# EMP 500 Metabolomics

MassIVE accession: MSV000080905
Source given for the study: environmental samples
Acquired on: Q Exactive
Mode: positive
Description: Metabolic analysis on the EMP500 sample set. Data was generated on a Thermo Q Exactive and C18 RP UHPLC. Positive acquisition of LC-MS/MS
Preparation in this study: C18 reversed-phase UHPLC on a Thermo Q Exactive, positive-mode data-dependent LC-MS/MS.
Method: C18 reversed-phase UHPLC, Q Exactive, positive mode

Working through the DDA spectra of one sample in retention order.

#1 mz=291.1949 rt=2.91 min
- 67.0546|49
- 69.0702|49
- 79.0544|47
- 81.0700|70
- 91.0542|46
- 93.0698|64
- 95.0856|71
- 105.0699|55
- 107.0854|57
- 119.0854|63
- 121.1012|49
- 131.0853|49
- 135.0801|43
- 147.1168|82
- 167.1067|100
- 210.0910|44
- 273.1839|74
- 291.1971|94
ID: Fragments: 273.1839 C18H25O2+, 147.1168 C11H15+, 95.0856 C7H11+, 81.0700 C6H9+. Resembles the [M+H-H2O]+ spectrum of FA 18:4;O (m/z 275.2006); the precursor differs by +O. Ion formula C18H27O3+. Suggests an extra oxygen (hydroxylated or oxidized form). The scaffold is a hypothesis.

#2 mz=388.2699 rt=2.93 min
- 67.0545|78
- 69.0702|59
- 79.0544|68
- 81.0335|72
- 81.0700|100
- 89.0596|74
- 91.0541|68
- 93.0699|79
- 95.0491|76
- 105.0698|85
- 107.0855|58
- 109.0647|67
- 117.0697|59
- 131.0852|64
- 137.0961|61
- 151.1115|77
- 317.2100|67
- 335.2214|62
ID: Fragments: 151.1115 C10H15O+, 105.0698 C8H9+, 95.0491 C6H7O+, 93.0699 C7H9+, 81.0700 C6H9+, 67.0545 C5H7+. Likely formula C20H34O6 ([M+NH4]+, ion C20H38NO6+).

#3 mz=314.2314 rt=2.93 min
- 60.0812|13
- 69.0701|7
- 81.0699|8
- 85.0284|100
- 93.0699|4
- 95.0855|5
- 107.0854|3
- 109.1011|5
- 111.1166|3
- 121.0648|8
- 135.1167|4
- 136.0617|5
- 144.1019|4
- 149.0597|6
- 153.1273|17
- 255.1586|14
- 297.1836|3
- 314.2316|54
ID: Fragment formulas: 255.1586 C14H23O4+, 153.1273 C10H17O+, 85.0284 C4H5O2+, 60.0812 C3H10N+. Level 3: CAR 10:1 | C17H31NO4 | [M+H]+.

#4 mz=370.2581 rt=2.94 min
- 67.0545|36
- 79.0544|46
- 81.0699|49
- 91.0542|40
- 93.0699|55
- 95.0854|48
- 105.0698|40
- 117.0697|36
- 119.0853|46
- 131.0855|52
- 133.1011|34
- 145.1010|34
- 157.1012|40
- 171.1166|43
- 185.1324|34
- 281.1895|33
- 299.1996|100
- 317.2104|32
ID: Fragment formulas: 299.1996 C20H27O2+, 93.0699 C7H9+. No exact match. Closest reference: dinoprost, CCCCCC(O)C=CC1C(O)CC(O)C1CC=CCCCC(=O)O ([M+NH4]+ 372.2744), shifted by -2.0157 (-H2). So [M+NH4]+ of C20H32O5. The scaffold is a hypothesis.

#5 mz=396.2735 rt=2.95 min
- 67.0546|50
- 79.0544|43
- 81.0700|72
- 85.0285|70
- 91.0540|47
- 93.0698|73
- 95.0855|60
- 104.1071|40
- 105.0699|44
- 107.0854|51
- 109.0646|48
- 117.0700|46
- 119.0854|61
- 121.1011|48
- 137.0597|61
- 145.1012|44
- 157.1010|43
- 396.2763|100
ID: Main product ions: 119.0854 C9H11+, 93.0698 C7H9+, 85.0285 C4H5O2+, 81.0700 C6H9+. acylcarnitine; CAR 15:3;O; C22H37NO5; [M+H]+.
